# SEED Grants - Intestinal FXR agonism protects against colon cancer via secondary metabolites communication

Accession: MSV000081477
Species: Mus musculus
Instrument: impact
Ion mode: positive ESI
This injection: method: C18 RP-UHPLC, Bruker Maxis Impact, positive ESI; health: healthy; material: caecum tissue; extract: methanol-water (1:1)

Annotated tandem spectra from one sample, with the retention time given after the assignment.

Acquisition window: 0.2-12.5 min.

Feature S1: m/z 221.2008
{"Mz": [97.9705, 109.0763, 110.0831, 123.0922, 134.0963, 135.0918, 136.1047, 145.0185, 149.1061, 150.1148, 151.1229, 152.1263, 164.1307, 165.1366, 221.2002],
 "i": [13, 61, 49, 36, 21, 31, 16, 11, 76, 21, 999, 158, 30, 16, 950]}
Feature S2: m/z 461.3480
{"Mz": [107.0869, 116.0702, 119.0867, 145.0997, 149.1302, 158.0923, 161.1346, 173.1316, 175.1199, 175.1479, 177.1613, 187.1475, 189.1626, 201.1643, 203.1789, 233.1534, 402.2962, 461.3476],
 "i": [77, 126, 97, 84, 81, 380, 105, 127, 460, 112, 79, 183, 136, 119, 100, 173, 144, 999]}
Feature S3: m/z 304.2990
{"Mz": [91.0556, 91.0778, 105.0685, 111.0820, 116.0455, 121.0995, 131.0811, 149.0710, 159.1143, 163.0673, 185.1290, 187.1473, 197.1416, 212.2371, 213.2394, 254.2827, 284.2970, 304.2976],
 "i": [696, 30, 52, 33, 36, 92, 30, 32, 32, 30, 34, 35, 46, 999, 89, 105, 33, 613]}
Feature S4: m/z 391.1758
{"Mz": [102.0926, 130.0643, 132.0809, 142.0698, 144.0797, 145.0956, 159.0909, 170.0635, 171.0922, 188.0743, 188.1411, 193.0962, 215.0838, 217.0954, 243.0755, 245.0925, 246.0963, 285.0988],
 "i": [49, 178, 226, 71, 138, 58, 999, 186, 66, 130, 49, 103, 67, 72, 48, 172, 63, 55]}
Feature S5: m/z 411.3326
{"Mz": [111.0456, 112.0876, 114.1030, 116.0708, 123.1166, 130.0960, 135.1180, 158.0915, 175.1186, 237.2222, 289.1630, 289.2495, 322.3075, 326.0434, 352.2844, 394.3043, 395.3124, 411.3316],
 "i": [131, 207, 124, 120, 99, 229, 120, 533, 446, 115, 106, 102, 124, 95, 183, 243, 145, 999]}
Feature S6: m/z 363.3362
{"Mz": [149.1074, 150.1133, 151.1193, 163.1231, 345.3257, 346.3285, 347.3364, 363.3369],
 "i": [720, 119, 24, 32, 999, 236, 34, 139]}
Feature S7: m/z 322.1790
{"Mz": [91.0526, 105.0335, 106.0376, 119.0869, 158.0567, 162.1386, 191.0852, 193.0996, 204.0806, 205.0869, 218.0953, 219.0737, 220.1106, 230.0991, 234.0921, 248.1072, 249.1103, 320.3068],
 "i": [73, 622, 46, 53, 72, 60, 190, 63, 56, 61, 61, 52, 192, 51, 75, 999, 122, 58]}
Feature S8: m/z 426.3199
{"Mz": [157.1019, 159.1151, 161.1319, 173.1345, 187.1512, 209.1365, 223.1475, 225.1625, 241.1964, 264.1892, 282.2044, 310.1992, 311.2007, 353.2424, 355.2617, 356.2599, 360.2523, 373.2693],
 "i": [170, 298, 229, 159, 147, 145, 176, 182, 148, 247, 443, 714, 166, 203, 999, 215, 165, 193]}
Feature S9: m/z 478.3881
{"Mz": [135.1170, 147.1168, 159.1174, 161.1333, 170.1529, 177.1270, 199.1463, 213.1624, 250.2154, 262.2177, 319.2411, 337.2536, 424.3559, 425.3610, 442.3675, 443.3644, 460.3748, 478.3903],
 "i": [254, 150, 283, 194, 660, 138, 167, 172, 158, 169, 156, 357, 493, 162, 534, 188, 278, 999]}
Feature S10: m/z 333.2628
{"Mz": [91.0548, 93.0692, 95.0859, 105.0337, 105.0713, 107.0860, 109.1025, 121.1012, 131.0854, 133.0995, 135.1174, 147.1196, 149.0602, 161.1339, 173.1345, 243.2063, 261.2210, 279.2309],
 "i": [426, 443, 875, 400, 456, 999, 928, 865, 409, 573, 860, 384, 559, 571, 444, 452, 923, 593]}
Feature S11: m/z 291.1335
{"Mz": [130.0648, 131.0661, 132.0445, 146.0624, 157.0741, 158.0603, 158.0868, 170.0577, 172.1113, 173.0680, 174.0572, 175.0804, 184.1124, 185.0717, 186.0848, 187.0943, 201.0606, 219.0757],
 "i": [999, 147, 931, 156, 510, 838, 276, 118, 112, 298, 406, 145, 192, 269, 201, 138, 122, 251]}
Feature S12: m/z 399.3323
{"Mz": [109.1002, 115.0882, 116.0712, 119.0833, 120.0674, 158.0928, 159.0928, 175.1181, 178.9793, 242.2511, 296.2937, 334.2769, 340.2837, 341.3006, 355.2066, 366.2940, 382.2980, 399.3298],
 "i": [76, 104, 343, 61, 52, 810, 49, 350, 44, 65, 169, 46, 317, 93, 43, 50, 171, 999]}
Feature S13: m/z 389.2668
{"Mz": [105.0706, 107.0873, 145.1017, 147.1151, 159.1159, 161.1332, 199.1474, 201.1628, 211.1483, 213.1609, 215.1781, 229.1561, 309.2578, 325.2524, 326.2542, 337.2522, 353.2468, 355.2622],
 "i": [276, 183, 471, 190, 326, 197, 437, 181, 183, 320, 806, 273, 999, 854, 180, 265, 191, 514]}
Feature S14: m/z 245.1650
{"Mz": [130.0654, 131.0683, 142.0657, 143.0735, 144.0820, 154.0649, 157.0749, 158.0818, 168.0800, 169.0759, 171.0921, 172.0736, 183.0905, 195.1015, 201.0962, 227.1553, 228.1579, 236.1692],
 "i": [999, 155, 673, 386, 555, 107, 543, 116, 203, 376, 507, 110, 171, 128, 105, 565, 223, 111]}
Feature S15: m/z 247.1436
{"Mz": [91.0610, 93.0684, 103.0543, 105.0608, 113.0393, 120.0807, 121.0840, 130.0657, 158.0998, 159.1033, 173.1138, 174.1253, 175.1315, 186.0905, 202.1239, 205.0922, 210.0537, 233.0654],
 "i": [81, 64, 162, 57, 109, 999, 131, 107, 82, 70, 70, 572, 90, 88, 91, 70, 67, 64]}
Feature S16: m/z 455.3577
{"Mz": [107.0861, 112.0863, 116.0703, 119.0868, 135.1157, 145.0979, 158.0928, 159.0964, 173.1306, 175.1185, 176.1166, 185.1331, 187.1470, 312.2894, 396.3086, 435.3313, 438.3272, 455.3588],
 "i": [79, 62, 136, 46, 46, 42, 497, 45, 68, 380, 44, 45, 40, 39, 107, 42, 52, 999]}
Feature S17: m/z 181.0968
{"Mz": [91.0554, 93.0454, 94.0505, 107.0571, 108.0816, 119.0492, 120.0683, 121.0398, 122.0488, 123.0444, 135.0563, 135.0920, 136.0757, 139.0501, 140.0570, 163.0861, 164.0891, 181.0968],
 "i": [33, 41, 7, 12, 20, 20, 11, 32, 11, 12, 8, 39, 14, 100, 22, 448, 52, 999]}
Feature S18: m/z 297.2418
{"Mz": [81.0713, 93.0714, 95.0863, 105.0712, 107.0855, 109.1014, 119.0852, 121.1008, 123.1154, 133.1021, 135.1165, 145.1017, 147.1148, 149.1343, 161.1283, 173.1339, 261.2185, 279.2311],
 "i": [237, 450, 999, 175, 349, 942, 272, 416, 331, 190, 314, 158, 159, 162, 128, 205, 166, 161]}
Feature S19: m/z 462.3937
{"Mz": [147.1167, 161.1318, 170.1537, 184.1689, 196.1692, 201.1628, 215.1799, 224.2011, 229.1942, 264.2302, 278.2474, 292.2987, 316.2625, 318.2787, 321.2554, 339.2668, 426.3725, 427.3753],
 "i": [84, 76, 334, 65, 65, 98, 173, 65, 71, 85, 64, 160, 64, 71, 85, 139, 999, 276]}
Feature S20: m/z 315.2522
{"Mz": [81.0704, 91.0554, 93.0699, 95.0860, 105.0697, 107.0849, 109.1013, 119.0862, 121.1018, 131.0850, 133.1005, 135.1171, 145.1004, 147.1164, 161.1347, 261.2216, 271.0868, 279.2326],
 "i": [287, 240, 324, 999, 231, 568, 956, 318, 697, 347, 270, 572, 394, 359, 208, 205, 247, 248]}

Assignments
S1 (221.2008): Composition C14H25N2+; not identified further. Retention time: 221 s.
Peak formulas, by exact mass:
- 221.2002 C14H25N2+ precursor
- 151.1229 C9H15N2+
- 109.0763 C6H9N2+
S2 (461.3480): Likely formula C26H44N4O3 ([M+H]+, ion C26H45N4O3+). Retention time: 365 s.
Peak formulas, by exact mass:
- 461.3476 C26H45N4O3+ precursor
- 402.2962 C23H38N4O2+•
- 233.1534 C15H21O2+
- 203.1789 C15H23+
- 201.1643 C15H21+
- 189.1626 C14H21+
- 187.1475 C14H19+
- 175.1479 C13H19+
- 173.1316 C13H17+
- 158.0923 C6H12N3O2+
- 116.0702 C5H10NO2+
S3 (304.2990): Composition C21H38N+; not identified further. Retention time: 372 s.
Peak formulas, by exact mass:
- 304.2976 C21H38N+ precursor
- 254.2827 C17H36N+
- 212.2371 C14H30N+
S4 (391.1758): C22H22N4O3, [M+H]+: H-trp-trp-oh or an isomer (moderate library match). NC(Cc1c[nH]c2ccccc12)C(=O)NC(Cc1c[nH]c2ccccc12)C(=O)O. Retention time: 212 s.
Peak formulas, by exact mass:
- 285.0988 C14H13N4O3+
- 245.0925 C13H13N2O3+
- 243.0755 C13H11N2O3+
- 171.0922 C11H11N2+
- 159.0909 C10H11N2+
- 144.0797 C10H10N+
- 132.0809 C9H10N+
- 130.0643 C9H8N+
S5 (411.3326): Likely formula C22H42N4O3 ([M+H]+, ion C22H43N4O3+). Estimated probability 0.81. Retention time: 351 s.
Peak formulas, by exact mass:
- 411.3316 C22H43N4O3+ precursor
- 395.3124 C22H41N3O3+•
- 394.3043 C22H40N3O3+
- 352.2844 C21H38NO3+
- 289.2495 C15H33N2O3+
- 237.2222 C16H29O+
- 175.1186 C6H15N4O2+
- 158.0915 C6H12N3O2+
- 123.1166 C9H15+
- 116.0708 C5H10NO2+
- 114.1030 C5H12N3+
- 112.0876 C5H10N3+
S6 (363.3362): Likely formula C23H42N2O ([M+H]+, ion C23H43N2O+). Retention time: 407 s.
Peak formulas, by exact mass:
- 363.3369 C23H43N2O+ precursor
- 345.3257 C23H41N2+
- 149.1074 C9H13N2+
S7 (322.1790): Composition C21H24NO2+; not identified further. Retention time: 367 s.
Peak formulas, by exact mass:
- 248.1072 C17H14NO+
- 234.0921 C16H12NO+
- 220.1106 C16H14N+
- 218.0953 C16H12N+
- 204.0806 C15H10N+
- 191.0852 C15H11+
- 105.0335 C7H5O+
S8 (426.3199): Composition C24H44NO5+; not identified further. Retention time: 293 s.
Peak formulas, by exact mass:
- 360.2523 C22H34NO3+
- 356.2599 C23H34NO2+
- 355.2617 C24H35O2+
- 310.1992 C17H28NO4+
- 282.2044 C16H28NO3+
- 225.1625 C17H21+
- 223.1475 C17H19+
- 161.1319 C12H17+
- 157.1019 C12H13+
S9 (478.3881): Composition C29H52NO4+; not identified further. Likely class: Steroids and steroid derivatives. Estimated probability 1.00. Retention time: 345 s.
Peak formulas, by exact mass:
- 478.3903 C29H52NO4+ precursor
- 442.3675 C29H48NO2+
- 424.3559 C29H46NO+
- 262.2177 C17H28NO+
- 250.2154 C16H28NO+
- 213.1624 C16H21+
- 177.1270 C12H17O+
- 170.1529 C10H20NO+
- 161.1333 C12H17+
- 159.1174 C12H15+
- 147.1168 C11H15+
- 135.1170 C10H15+
S10 (333.2628): Likely formula C18H36O5 ([M+H]+, ion C18H37O5+). Retention time: 279 s.
Peak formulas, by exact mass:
- 279.2309 C18H31O2+
- 261.2210 C18H29O+
- 135.1174 C10H15+
- 131.0854 C10H11+
- 121.1012 C9H13+
- 107.0860 C8H11+
- 105.0337 C7H5O+
- 95.0859 C7H11+
- 93.0692 C7H9+
- 91.0548 C7H7+
S11 (291.1335): Likely formula C15H18N2O4 ([M+H]+, ion C15H19N2O4+). Estimated probability 0.92. Retention time: 206 s.
Peak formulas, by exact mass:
- 219.0757 C11H11N2O3+
- 185.0717 C11H9N2O+
- 184.1124 C13H14N+
- 172.1113 C12H14N+
- 170.0577 C8H10O4+•
- 158.0603 C10H8NO+
- 132.0445 C8H6NO+
- 130.0648 C9H8N+
S12 (399.3323): Likely formula C21H42N4O3 ([M+H]+, ion C21H43N4O3+). Retention time: 351 s.
Peak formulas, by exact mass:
- 399.3298 C21H43N4O3+ precursor
- 340.2837 C20H38NO3+
- 296.2937 C19H38NO+
- 175.1181 C6H15N4O2+
- 158.0928 C6H12N3O2+
- 116.0712 C5H10NO2+
- 109.1002 C8H13+
S13 (389.2668): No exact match. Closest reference: 12-Ketolithocholic acid, CC(CCC(=O)O)C1CCC2C3CCC4CC(O)CCC4(C)C3CC(=O)C12C ([M+H-H2O]+ 373.2737), shifted by +15.9949 (+O). That gives C24H37O4+. Most simply an extra oxygen (hydroxylated or oxidized form), position undetermined. Treat the relationship as a lead only. Retention time: 337 s.
Peak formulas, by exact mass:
- 353.2468 C24H33O2+
- 325.2524 C23H33O+
- 309.2578 C23H33+
- 215.1781 C16H23+
- 211.1483 C16H19+
- 201.1628 C15H21+
- 199.1474 C15H19+
- 161.1332 C12H17+
- 159.1159 C12H15+
- 145.1017 C11H13+
- 105.0706 C8H9+
S14 (245.1650): Likely formula C15H20N2O ([M+H]+, ion C15H21N2O+). Retention time: 220 s.
Peak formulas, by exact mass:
- 227.1553 C15H19N2+
- 183.0905 C12H11N2+
- 171.0921 C11H11N2+
- 168.0800 C12H10N+
- 157.0749 C10H9N2+
- 143.0735 C10H9N+•
- 142.0657 C10H8N+
- 130.0654 C9H8N+
S15 (247.1436): Composition C14H19N2O2+; not identified further. Estimated probability 0.95. Retention time: 211 s.
Peak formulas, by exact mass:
- 186.0905 C12H12NO+
- 130.0657 C9H8N+
- 120.0807 C8H10N+
- 113.0393 C9H5+
- 103.0543 C8H7+
S16 (455.3577): Likely formula C24H46N4O4 ([M+H]+, ion C24H47N4O4+). Estimated probability 0.77. Retention time: 311 s.
Peak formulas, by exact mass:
- 455.3588 C24H47N4O4+ precursor
- 312.2894 C19H38NO2+
- 187.1470 C14H19+
- 185.1331 C14H17+
- 175.1185 C6H15N4O2+
- 158.0928 C6H12N3O2+
- 145.0979 C6H13N2O2+
- 135.1157 C10H15+
- 116.0703 C5H10NO2+
- 112.0863 C5H10N3+
- 107.0861 C8H11+
S17 (181.0968): Composition C9H13N2O2+; not identified further. Retention time: 23 s.
Peak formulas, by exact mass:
- 181.0968 C9H13N2O2+ precursor
- 163.0861 C9H11N2O+
- 139.0501 C6H7N2O2+
- 135.0920 C8H11N2+
- 121.0398 C6H5N2O+
- 119.0492 C8H7O+
- 108.0816 C7H10N+
- 93.0454 C5H5N2+
S18 (297.2418): Composition C18H33O3+; not identified further. Retention time: 335 s.
Peak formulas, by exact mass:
- 279.2311 C18H31O2+
- 145.1017 C11H13+
- 135.1165 C10H15+
- 121.1008 C9H13+
- 119.0852 C9H11+
- 109.1014 C8H13+
- 107.0855 C8H11+
- 95.0863 C7H11+
S19 (462.3937): Likely formula C29H51NO3 ([M+H]+, ion C29H52NO3+). Estimated probability 0.99. Retention time: 406 s.
Peak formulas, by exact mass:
- 426.3725 C29H48NO+
- 318.2787 C21H36NO+
- 316.2625 C21H34NO+
- 292.2987 C20H38N+
- 278.2474 C18H32NO+
- 264.2302 C17H30NO+
- 229.1942 C17H25+
- 224.2011 C14H26NO+
- 215.1799 C16H23+
- 201.1628 C15H21+
- 196.1692 C12H22NO+
- 184.1689 C11H22NO+
- 170.1537 C10H20NO+
- 161.1318 C12H17+
- 147.1167 C11H15+
S20 (315.2522): Likely formula C18H34O4 ([M+H]+, ion C18H35O4+). Estimated probability 0.87. Retention time: 335 s.
Peak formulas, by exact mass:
- 279.2326 C18H31O2+
- 261.2216 C18H29O+
- 147.1164 C11H15+
- 145.1004 C11H13+
- 135.1171 C10H15+
- 133.1005 C10H13+
- 131.0850 C10H11+
- 121.1018 C9H13+
- 119.0862 C9H11+
- 109.1013 C8H13+
- 107.0849 C8H11+
- 105.0697 C8H9+
- 95.0860 C7H11+
- 93.0699 C7H9+
- 81.0704 C6H9+
Structure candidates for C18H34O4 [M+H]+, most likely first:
- 18-hydroxy-(9,10)-epoxy-octadecanoate, O=C(O)CCCCCCCC1OC1CCCCCCCCO (0.11)
- none of these (0.89)
